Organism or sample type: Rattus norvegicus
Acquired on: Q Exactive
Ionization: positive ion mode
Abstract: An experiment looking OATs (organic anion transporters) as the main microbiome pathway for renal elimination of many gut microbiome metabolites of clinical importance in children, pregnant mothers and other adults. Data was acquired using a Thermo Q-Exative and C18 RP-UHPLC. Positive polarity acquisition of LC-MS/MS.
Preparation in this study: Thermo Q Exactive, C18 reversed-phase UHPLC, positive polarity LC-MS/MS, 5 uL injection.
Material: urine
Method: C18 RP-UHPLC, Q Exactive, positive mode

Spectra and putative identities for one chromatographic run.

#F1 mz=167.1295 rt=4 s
strong (>30%): 84.0809 [C5H10N+ (loss of C3H5N3)] 85.0762 [C4H9N2+ (loss of C4H6N2)] 111.0918 [C6H11N2+ (loss of C2H4N2)]
medium (5-30%): 56.0500 [C3H6N+ (loss of C5H9N3)] 58.0656 [C3H8N+ (loss of C5H7N3)] 70.0656 [C4H8N+ (loss of C4H7N3)] 83.0606 [C4H7N2+ (loss of C4H8N2)] 84.9598 97.0761 [C5H9N2+ (loss of C3H6N2)] 100.0756 109.0760 [C6H9N2+ (loss of C2H6N2)] 123.0917 [C7H11N2+ (loss of CH4N2)] 124.0871 [C6H10N3+ (loss of C2H5N)] 125.1073 [C7H13N2+ (loss of CH2N2)] 126.1026 [C6H12N3+ (loss of C2H3N)] 127.1229 [C7H15N2+ (loss of CN2)] 138.1027 [C7H12N3+ (loss of CH3N)] 139.1228 140.1176 [C7H14N3+ (loss of HCN)] 141.1023 150.1024 [C8H12N3+ (loss of NH3)] 167.1290 [C8H15N4+ (precursor)]
Identity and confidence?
Composition C8H15N4+; not identified further. Estimated probability 1.00.

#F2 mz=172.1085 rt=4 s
strong (>30%): 70.0654 [C4H8N+ (loss of C3H6N2O2)] 72.0811 [C4H10N+ (loss of C3H4N2O2)] 83.0606 [C4H7N2+ (loss of C3H7NO2)] 86.0601 [C4H8NO+ (loss of C3H6N2O)] 86.0966 [C5H12N+ (loss of C2H2N2O2)] 89.0711 [C3H9N2O+ (loss of C4H5NO)] 90.0551 [C3H8NO2+ (loss of C4H6N2)] 111.0918 [C6H11N2+ (loss of CH3NO2)] 116.0707 [C5H10NO2+ (loss of C2H4N2)] 150.0144 155.0814 [C7H11N2O2+ (loss of NH3)] 172.1082 [C7H14N3O2+ (precursor)]
medium (5-30%): 59.0609 [C2H7N2+ (loss of C5H7NO2)] 61.0402 72.0447 [C3H6NO+ (loss of C4H8N2O)] 85.0762 [C4H9N2+ (loss of C3H5NO2)] 102.0550 [C4H8NO2+ (loss of C3H6N2)] 109.0761 [C6H9N2+ (loss of CH5NO2)] 113.0708 [C5H9N2O+ (loss of C2H5NO)] 113.1072 [C6H13N2+ (loss of CHNO2)] 122.0192 126.1025 [C6H12N3+ (loss of CH2O2)]
Which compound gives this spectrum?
Tentative composition C7H14N3O2+. Estimated probability 0.73.

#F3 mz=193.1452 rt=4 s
strong (>30%): 88.0392 97.0762 [C5H9N2+ (loss of C5H8N2)] 111.0920 [C6H11N2+ (loss of C4H6N2)] 125.1075 [C7H13N2+ (loss of C3H4N2)] 152.1178 [C8H14N3+ (loss of C2H3N)] 193.1450 [C10H17N4+ (precursor)]
medium (5-30%): 58.0656 [C3H8N+ (loss of C7H9N3)] 70.0655 [C4H8N+ (loss of C6H9N3)] 76.0395 83.0605 [C4H7N2+ (loss of C6H10N2)] 90.0548 91.0544 [C7H7+ (loss of C3H10N4)] 96.0807 [C6H10N+ (loss of C4H7N3)] 109.0763 [C6H9N2+ (loss of C4H8N2)] 124.0870 [C6H10N3+ (loss of C4H7N)] 128.0192 135.0918 [C8H11N2+ (loss of C2H6N2)] 136.0867 [C7H10N3+ (loss of C3H7N)] 138.1025 [C7H12N3+ (loss of C3H5N)] 139.1098 166.1336 [C9H16N3+ (loss of HCN)] 176.1180 [C10H14N3+ (loss of NH3)]
Annotation?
Composition C10H17N4+; not identified further. Another ion of the same compound would help confirm this. Estimated probability 0.92.

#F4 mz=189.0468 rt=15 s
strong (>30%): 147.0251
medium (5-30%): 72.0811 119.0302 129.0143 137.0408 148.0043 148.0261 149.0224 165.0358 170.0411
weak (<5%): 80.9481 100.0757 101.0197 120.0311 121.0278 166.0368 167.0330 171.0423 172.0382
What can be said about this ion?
Not annotated.

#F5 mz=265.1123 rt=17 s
strong (>30%): 122.0713 [C6H8N3+ (loss of C6H9NOS)]
medium (5-30%): 123.0749 144.0479 [C6H10NOS+ (loss of C6H7N3)] 152.0222 163.0028
weak (<5%): 81.0449 112.8957 144.9922
Identity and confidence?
Composition C12H17N4OS+; not identified further. Likely class: Diazines. Estimated probability 1.00.

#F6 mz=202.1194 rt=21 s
strong (>30%): 70.0655 [C4H8N+ (loss of C4H8N2O3)] 71.0607 [C3H7N2+ (loss of C5H9NO3)] 100.0757 [C5H10NO+ (loss of C3H6N2O2)] 202.1192 [C8H16N3O3+ (precursor)]
medium (5-30%): 71.0495 [C4H7O+ (loss of C4H9N3O2)] 88.0758 [C4H10NO+ (loss of C4H6N2O2)] 88.0870 [C3H10N3+ (loss of C5H6O3)] 98.0600 [C5H8NO+ (loss of C3H8N2O2)] 114.0550 [C5H8NO2+ (loss of C3H8N2O)] 116.0705 [C5H10NO2+ (loss of C3H6N2O)] 126.0914 [C7H12NO+ (loss of CH4N2O2)] 130.0499 [C5H8NO3+ (loss of C3H8N2)] 140.1181 [C7H14N3+ (loss of CH2O3)] 143.1179 [C7H15N2O+ (loss of CHNO2)] 156.1022 158.1289 [C7H16N3O+ (loss of CO2)]
weak (<5%): 84.0809 [C5H10N+ (loss of C3H6N2O3)] 102.0915 [C5H12NO+ (loss of C3H4N2O2)] 113.0708 [C5H9N2O+ (loss of C3H7NO2)] 115.0389 [C5H7O3+ (loss of C3H9N3)] 115.0867 [C5H11N2O+ (loss of C3H5NO2)] 161.0921
Best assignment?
C8H16N3O3+; most likely C8H15N3O3 as [M+H]+. No structure assigned. Estimated probability 0.76.

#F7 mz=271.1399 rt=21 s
strong (>30%): 166.0976 [C8H12N3O+ (loss of C3H7NO3)] 229.1297 [C9H17N4O3+ (loss of C2H2O)] 271.1399 [C11H19N4O4+ (precursor)]
medium (5-30%): 70.0655 [C4H8N+] 114.0663 [C4H8N3O+ (loss of C7H11NO3)] 116.0707 [C5H10NO2+ (loss of C6H9N3O2)] 139.0502 [C6H7N2O2+ (loss of C5H12N2O2)] 158.0813 [C7H12NO3+ (loss of C4H7N3O)] 167.1014 168.1133 [C8H14N3O+ (loss of C3H5NO3)] 184.1082 [C8H14N3O2+ (loss of C3H5NO2)] 253.1294 [C11H17N4O3+ (loss of H2O)]
weak (<5%): 71.0495 72.0811 112.0759 [C6H10NO+ (loss of C5H9N3O3)] 138.1026 [C7H12N3+ (loss of C4H7NO4)] 139.0865 [C7H11N2O+ (loss of C4H8N2O3)] 211.1199 [C9H15N4O2+ (loss of C2H4O2)] 212.1031 [C9H14N3O3+ (loss of C2H5NO)] 225.1350 [C10H17N4O2+ (loss of CH2O2)] 230.1330
Annotation?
C11H19N4O4+; most likely C11H18N4O4 as [M+H]+. No structure assigned. Estimated probability 0.97.
Possible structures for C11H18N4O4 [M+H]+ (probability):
- 20% CC(=O)NC(CCCN=C1NC(=O)C(C)N1)C(=O)O (in silico)
- 80% none of these

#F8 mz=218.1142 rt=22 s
strong (>30%): 70.0655 [C4H8N+ (loss of C4H8N2O4)] 114.0551 [C5H8NO2+ (loss of C3H8N2O2)] 115.0867 [C5H11N2O+ (loss of C3H5NO3)] 159.0766 [C6H11N2O3+ (*C(CCCNC(N)=O)C(=O)O)] 201.0870 [C8H13N2O4+ (loss of NH3)]
medium (5-30%): 60.0449 [C2H6NO+ (loss of C6H10N2O3)] 112.0757 113.0711 [C5H9N2O+ (loss of C3H7NO3)] 155.0817 [C7H11N2O2+ (loss of CH5NO2)] 157.0973 [C7H13N2O2+ (loss of CH3NO2)] 160.0803 183.0765 [C8H11N2O3+ (loss of H2O + NH3)] 202.0903
weak (<5%): 71.0689 100.0758 115.0585 116.0707 139.0867 [C7H11N2O+ (loss of CH5NO3)] 156.0405 158.0814 [C7H12NO3+ (*CCCC(NC(C)=O)C(=O)O)] 175.1071 218.1139 [C8H16N3O4+ (precursor)]
Identity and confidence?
C8H15N3O4, seen as [M+H]+. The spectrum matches Acetylcitrulline, CC(=O)NC(CCCNC(N)=O)C(=O)O (MSI level 2).

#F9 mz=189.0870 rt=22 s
strong (>30%): 130.0499 [C5H8NO3+ (loss of C2H5NO)]
medium (5-30%): 61.0401 84.0445 [C4H6NO+ (loss of C3H7NO3)] 84.0810 [C5H10N+ (loss of C2H3NO4)] 100.0757 [C5H10NO+ (loss of C2H3NO3)] 102.0550 [C4H8NO2+ (loss of C3H5NO2)] 128.0707 [C6H10NO2+ (loss of CH3NO2)] 130.0863 [C6H12NO2+ (loss of CHNO2)] 148.0604 [C5H10NO4+ (loss of C2H3N)] 172.0605 [C7H10NO4+ (loss of NH3)]
weak (<5%): 86.0602 129.0658 129.1022 131.0535 142.0502 142.0863 144.0654 144.1020 144.1133 147.0766 172.0971 172.1332
Annotation?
Composition C7H13N2O4+; not identified further. Estimated probability 1.00.

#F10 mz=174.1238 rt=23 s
strong (>30%): 86.0966 [C5H12N+ (loss of C2H4N2O2)] 132.1019 [C6H14NO2+ (loss of CH2N2)] 174.1238 [C7H16N3O2+ (precursor)]
medium (5-30%): 57.0452 [C2H5N2+ (loss of C5H11NO2)] 71.0607 [C3H7N2+ (loss of C4H9NO2)] 87.0442 [C4H7O2+ (loss of C3H9N3)] 87.0998 104.0706 [C4H10NO2+ (loss of C3H6N2)] 114.0551 [C5H8NO2+ (loss of C2H8N2)]
weak (<5%): 86.0602 88.0870 114.0662 [C4H8N3O+ (loss of C3H8O)] 114.0915 115.0867 133.1054 143.0816
Best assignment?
C7H16N3O2+; most likely C7H15N3O2 as [M+H]+. No structure assigned. Estimated probability 0.95.
Possible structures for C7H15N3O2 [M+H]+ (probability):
- 15% N-amidino-leucine, CC(C)CC(NC(=N)N)C(=O)O
- 6% N-amidino-isoleucine, CCC(C)C(NC(=N)N)C(=O)O
- 5% CN=C(NC)NCCCC(=O)O (in silico)
- 4% CC(C)C(C(=O)O)N(C)C(=N)N (in silico)
- 70% none of these

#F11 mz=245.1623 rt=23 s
strong (>30%): 132.0656 [C5H10NO3+ (loss of C5H11N3)] 245.1619 [C10H21N4O3+ (precursor)]
medium (5-30%): 70.0655 [C4H8N+ (loss of C6H13N3O3)] 71.0607 [C3H7N2+ (loss of C7H14N2O3)] 86.0966 [C5H12N+ (loss of C5H9N3O3)] 114.0914 [C6H12NO+ (loss of C4H9N3O2)] 115.0867 [C5H11N2O+ (loss of C5H10N2O2)] 116.0707 [C5H10NO2+ (loss of C5H11N3O)] 157.0974 [C7H13N2O2+ (loss of C3H8N2O)] 158.0814 [C7H12NO3+ (loss of C3H9N3)] 172.1082 [C7H14N3O2+ (loss of C3H7NO)] 175.1079 [C7H15N2O3+ (loss of C3H6N2)] 203.1508 [C8H19N4O2+ (loss of C2H2O)] 214.1188 [C9H16N3O3+ (loss of CH5N)]
weak (<5%): 86.0603 [C4H8NO+ (loss of C6H13N3O2)] 112.0758 [C6H10NO+ (loss of C4H11N3O2)] 126.0551 [C6H8NO2+ (loss of C4H13N3O)] 127.0868 [C6H11N2O+ (loss of C4H10N2O2)] 140.0709 [C7H10NO2+ (loss of C3H11N3O)] 166.0502 168.0659 184.0605
Annotation?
C10H21N4O3+; most likely C10H20N4O3 as [M+H]+. No structure assigned. Estimated probability 0.92.
Possible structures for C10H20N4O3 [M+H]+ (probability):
- 23% CN=C(NC)NCCCC(NC(C)=O)C(=O)O (in silico)
- 77% none of these

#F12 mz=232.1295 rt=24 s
strong (>30%): 84.0810 [C5H10N+ (loss of C4H8N2O4)] 127.0867 [C6H11N2O+ (loss of C3H7NO3)] 128.0707 [C6H10NO2+ (loss of C3H8N2O2)] 173.0922 [C7H13N2O3+ (loss of C2H5NO)] 215.1029 [C9H15N2O4+ (loss of NH3)]
medium (5-30%): 60.0449 [C2H6NO+ (loss of C7H12N2O3)] 85.0842 129.0742 129.1022 [C6H13N2O+ (loss of C3H5NO3)] 174.0959 197.0921 [C9H13N2O3+ (loss of H2O + NH3)] 216.1063
weak (<5%): 72.0812 100.0756 110.0601 128.0344 146.0449 [C5H8NO4+ (loss of C4H10N2)] 156.0407 169.0973 171.1129 187.1078 232.1319 [C9H18N3O4+ (precursor)]
What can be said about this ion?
Composition C9H18N3O4+; not identified further. Estimated probability 1.00.

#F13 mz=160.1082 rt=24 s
strong (>30%): 100.0758 [C5H10NO+ (loss of CH4N2O)] 101.0598 [C5H9O2+ (loss of CH5N3)] 160.1083 [C6H14N3O2+ (precursor)]
medium (5-30%): 59.0497 [C3H7O+ (loss of C3H7N3O)] 86.0602 [C4H8NO+ (loss of C2H6N2O)] 102.0631 118.0863 [C5H12NO2+ (loss of CH2N2)] 128.0818 [C5H10N3O+ (loss of CH4O)]
weak (<5%): 114.1278 143.0815
What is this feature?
C6H14N3O2+; most likely C6H13N3O2 as [M+H]+. No structure assigned. Estimated probability 0.97.
Possible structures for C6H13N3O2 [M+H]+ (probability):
- 37% Guanidinobutyric acid methyl ester, COC(=O)CCCNC(=N)N
- 7% delta-guanidinovaleric acid, N=C(N)NCCCCC(=O)O
- 56% none of these

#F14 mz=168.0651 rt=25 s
strong (>30%): 150.0553 [C8H8NO2+ (loss of H2O)] 154.0500 [C7H8NO3+ (loss of CH2)] 168.0656 [C8H10NO3+ (precursor)]
medium (5-30%): 70.0655 [C4H8N+ (loss of C4H2O3)] 84.0807 [C5H10N+ (loss of C3O3)] 85.0651 [C5H9O+ (loss of C3HNO2)] 85.0762 109.0319 109.0761 111.0918 123.0554 123.0678 125.0713 126.0548 [C6H8NO2+ (loss of C2H2O)] 127.0428 128.0194 132.0445 [C8H6NO+ (loss of 2 H2O)] 138.0551 [C7H8NO2+ (loss of CH2O)] 151.0612 151.0754 151.0860 155.0534
Annotation?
Composition C8H10NO3+; not identified further. May be an in-source fragment. Estimated probability 0.92.

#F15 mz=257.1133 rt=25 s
strong (>30%): 125.0711 [C6H9N2O+ (loss of C5H8O4)] 128.0707 [C6H10NO2+ (loss of C5H7NO3)] 240.0868 [C11H14NO5+ (loss of NH3)] 257.1133 [C11H17N2O5+ (precursor)]
medium (5-30%): 84.0810 [C5H10N+ (loss of C6H7NO5)] 108.0445 [C6H6NO+ (loss of C5H11NO4)] 112.0757 [C6H10NO+ (loss of C5H7NO4)] 127.0869 [C6H11N2O+ (loss of C5H6O4)] 173.0921 [C7H13N2O3+ (loss of C4H4O2)] 215.0163
weak (<5%): 70.0654 [C4H8N+ (loss of C7H9NO5)] 82.0653 [C5H8N+ (loss of C6H9NO5)] 98.0604 [C5H8NO+ (loss of C6H9NO4)] 112.0504 126.0662 126.0744 129.1024 [C6H13N2O+ (loss of C5H4O4)] 142.0865 [C7H12NO2+ (loss of C4H5NO3)] 149.0232 [C8H5O3+ (loss of C3H12N2O2)] 197.0915 [C9H13N2O3+ (loss of C2H4O2)] 215.1034 [C9H15N2O4+ (loss of C2H2O)] 241.0908
Best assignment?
C11H17N2O5+; most likely C11H16N2O5 as [M+H]+. No structure assigned. Estimated probability 0.78.
Possible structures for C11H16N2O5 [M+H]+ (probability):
- 38% 1-(beta-Ribofuranosyl)-1,4-dihydronicotinamide, NC(=O)C1=CN(C2OC(CO)C(O)C2O)C=CC1
- 3% O=C(NC1OC(CO)C(O)C1O)C1C=NC=CC1
- 59% none of these

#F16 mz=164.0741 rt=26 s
strong (>30%): 100.0758 [C5H10NO+ (loss of CH4OS)] 119.0162 [C4H7O2S+ (loss of C2H7N)] 147.0475 [C6H11O2S+ (loss of NH3)]
medium (5-30%): 61.0111 [C2H5S+ (loss of C4H9NO2)] 87.0442 [C4H7O2+ (loss of C2H7NS)] 148.0509
weak (<5%): 61.0402 90.0372 101.0055 104.0707 [C4H10NO2+ (loss of C2H4S)] 120.0195 123.0550 164.0725 [C6H14NO2S+ (precursor)]
Identity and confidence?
Composition C6H14NO2S+; not identified further. Estimated probability 0.99.

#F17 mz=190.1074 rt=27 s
strong (>30%): 60.0449 [C2H6NO+ (loss of C6H10O3)] 74.0240 [C2H4NO2+ (loss of C6H12O2)] 126.0914 [C7H12NO+ (loss of CH2O2 + H2O)] 130.0863 [C6H12NO2+ (loss of C2H4O2)] 172.0969 [C8H14NO3+ (loss of H2O)]
medium (5-30%): 84.0809 [C5H10N+ (loss of C3H6O4)] 85.0649 [C5H9O+ (loss of C3H7NO3)] 86.0602 [C4H8NO+ (loss of C4H8O3)] 86.0965 [C5H12N+ (loss of C3H4O4)] 95.0493 [C6H7O+ (loss of C2H9NO3)] 113.0597 [C6H9O2+ (loss of C2H7NO2)] 131.0898 144.1020 [C7H14NO2+ (loss of CH2O2)] 144.1383 154.0863 [C8H12NO2+ (loss of 2 H2O)] 173.1007
weak (<5%): 67.0547 102.0913 [C5H12NO+ (loss of C3H4O3)] 112.0757 [C6H10NO+ (loss of C2H6O3)] 126.1279 127.0947 172.1332
What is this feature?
Composition C8H16NO4+; not identified further. Estimated probability 1.00.

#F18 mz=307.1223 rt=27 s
strong (>30%): 122.0712 [C6H8N3+ (loss of C8H11NO2S)] 144.0478 [C6H10NOS+ (loss of C8H9N3O)] 164.0820 [C8H10N3O+ (loss of C6H9NOS)]
medium (5-30%): 60.0449 [C2H6NO+] 76.0758 [C3H10NO+] 84.0810 [C5H10N+] 86.0602 [C4H8NO+] 86.0967 [C5H12N+] 112.0756 [C6H10NO+ (loss of C8H9N3OS)] 129.1022 [C6H13N2O+ (loss of C8H6N2OS)] 143.1182 [C7H15N2O+ (loss of C7H4N2OS)] 154.0503 165.0849 186.0225 223.1243 243.0440 244.1544 307.1220 [C14H19N4O2S+ (precursor)]
weak (<5%): 126.0549 153.0661 156.1018 171.0763
What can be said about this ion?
C14H19N4O2S+; most likely C14H19N4O2S as [M]+. No structure assigned. Estimated probability 0.98.
Possible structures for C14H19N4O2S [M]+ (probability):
- 9% CC(=O)OCCc1sc[n+](Cc2cnc(C)nc2N)c1C
- 7% CC(=O)Nc1nc(C)ncc1C[n+]1csc(CCO)c1C (in silico)
- 4% CC(=O)Nc1ccc(C[n+]2csc(CCO)c2C)c(N)n1
- 80% none of these

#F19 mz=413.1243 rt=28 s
strong (>30%): 136.0619 [C5H6N5+]
medium (5-30%): 97.0285 [C5H5O2+] 130.0499 [C5H8NO3+] 137.0652 153.0662 [C7H9N2O2+] 162.0219 [C5H8NO3S+]
weak (<5%): 200.0377 [C8H10NO3S+] 218.0484
Which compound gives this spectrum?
C15H21N6O6S+; most likely C15H20N6O6S as [M+H]+. No structure assigned. Estimated probability 0.99.
Possible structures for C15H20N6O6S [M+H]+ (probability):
- 22% CC(=O)NC(CSCC1OC(n2cnc3c(N)ncnc32)C(O)C1O)C(=O)O (in silico)
- 78% none of these

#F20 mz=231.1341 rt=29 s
strong (>30%): 84.0809 [C5H10N+ (loss of C5H9NO4)] 126.0914 [C7H12NO+ (loss of C3H7NO3)]
medium (5-30%): 127.0867 [C6H11N2O+ (loss of C4H8O3)] 127.0949 128.0707 [C6H10NO2+ (loss of C4H9NO2)] 173.0921 [C7H13N2O3+ (loss of C3H6O)] 189.1236 [C8H17N2O3+ (loss of C2H2O)] 213.1233 [C10H17N2O3+ (loss of H2O)] 215.1027 [C9H15N2O4+ (loss of CH4)]
weak (<5%): 129.1021 [C6H13N2O+ (loss of C4H6O3)] 143.1178 147.0252 185.1283 197.0931 214.1077 231.1340 [C10H19N2O4+ (precursor)]
What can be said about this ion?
Composition C10H19N2O4+; not identified further. Estimated probability 1.00.

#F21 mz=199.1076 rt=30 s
strong (>30%): 112.0759 [C6H10NO+ (loss of C3H5NO2)] 140.0706 [C7H10NO2+ (loss of C2H5NO)] 158.0812 [C7H12NO3+ (loss of C2H3N)] 163.0870 [C9H11N2O+ (loss of 2 H2O)] 181.0974 [C9H13N2O2+ (loss of H2O)] 199.1077 [C9H15N2O3+ (precursor)]
medium (5-30%): 70.0655 [C4H8N+ (loss of C5H7NO3)] 81.0337 [C5H5O+ (loss of C4H10N2O2)] 109.0761 [C6H9N2+ (loss of C3H6O3)] 121.0760 [C7H9N2+ (loss of C2H6O3)] 135.0918 [C8H11N2+ (loss of CH2O2 + H2O)] 138.0917 [C8H12NO+ (loss of CH3NO2)] 139.0865 [C7H11N2O+ (loss of C2H4O2)] 140.0816 154.0860 [C8H12NO2+ (loss of CH3NO)] 157.0974 [C7H13N2O2+ (loss of C2H2O)] 158.1541 159.0758 [C6H11N2O3+ (loss of C3H4)] 180.0645 181.1331 182.0815 [C9H12NO3+ (loss of NH3)] 182.1176
Annotation?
Composition C9H15N2O3+; not identified further. Estimated probability 0.99.

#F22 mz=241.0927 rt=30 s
strong (>30%): 110.0350 [C4H4N3O+ (loss of C5H9NO3)] 128.0455 [C4H6N3O2+ (loss of C5H7NO2)] 155.0928 [C6H11N4O+ (loss of C3H2O3)]
medium (5-30%): 57.0340 [C3H5O+ (loss of C6H8N4O3)] 67.0182 [C4H3O+ (loss of C5H10N4O3)] 97.0285 [C5H5O2+ (loss of C4H8N4O2)] 105.0334 [C7H5O+ (loss of C2H8N4O3)] 112.0372 127.0616 [C4H7N4O+ (loss of C5H6O3)] 153.0519 180.0647 210.0873 224.0889
weak (<5%): 70.0655 85.0761 129.0491 136.0507 152.0455 [C6H6N3O2+ (loss of C3H7NO2)] 164.0826 195.1238 214.1197 241.0946 [C9H13N4O4+ (precursor)]
Best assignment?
Composition C9H13N4O4+; not identified further. Estimated probability 1.00.
Possible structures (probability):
- 30% Acadesine, NC(=O)c1ncn(C2OC(CO)C(O)C2O)c1N as [M+H-H2O]+
- 4% C=C1OC(n2cnc(C(N)=O)c2N)C(O)C1O as [M+H]+ (in silico)
- 66% none of these

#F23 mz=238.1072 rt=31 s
strong (>30%): 220.0971 [C12H14NO3+ (loss of H2O)] 238.1075 [C12H16NO4+ (precursor)]
medium (5-30%): 93.0700 [C7H9+ (loss of C5H7NO4)] 95.0856 [C7H11+ (loss of C5H5NO4)] 102.0912 [C5H12NO+ (loss of C7H4O3)] 121.1012 [C9H13+ (loss of C3H3NO4)] 139.1118 [C9H15O+ (loss of C3HNO3)] 192.1016 [C11H14NO2+ (loss of CH2O2)] 221.0999
weak (<5%): 61.0401 81.0702 114.0918 119.0159 136.0432 151.0842 157.1216 162.0911 196.0819 221.1204
What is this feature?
Composition C12H16NO4+; not identified further. Estimated probability 0.98.

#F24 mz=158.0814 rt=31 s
strong (>30%): 98.0601 [C5H8NO+ (loss of C2H4O2)] 140.0706 [C7H10NO2+ (loss of H2O)]
medium (5-30%): 70.0655 [C4H8N+ (loss of C3H4O3)] 99.0633 141.0741 158.0813 [C7H12NO3+ (precursor)]
weak (<5%): 112.0757 116.0707 [C5H10NO2+ (loss of C2H2O)]
Which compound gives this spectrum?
Composition C7H12NO3+; not identified further. Estimated probability 0.92.

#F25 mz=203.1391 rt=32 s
strong (>30%): 140.0707 [C7H10NO2+ (loss of C2H9NO)] 158.0814 [C7H12NO3+ (loss of C2H7N)]
medium (5-30%): 61.0401 69.0340 [C4H5O+ (loss of C5H14N2O2)] 98.0602 [C5H8NO+ (loss of C4H11NO2)] 100.0759 [C5H10NO+ (loss of C4H9NO2)] 126.0548 [C6H8NO2+ (loss of C3H11NO)] 141.0742 144.0655 [C6H10NO3+ (loss of C3H9N)] 144.1018 [C7H14NO2+ (loss of C2H5NO)] 159.0851 168.0658 186.1129 [C9H16NO3+ (loss of NH3)]
weak (<5%): 90.0551 112.0757 [C6H10NO+ (loss of C3H9NO2)] 156.1386 184.0968 186.0766
What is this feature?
Composition C9H19N2O3+; not identified further. Estimated probability 1.00.
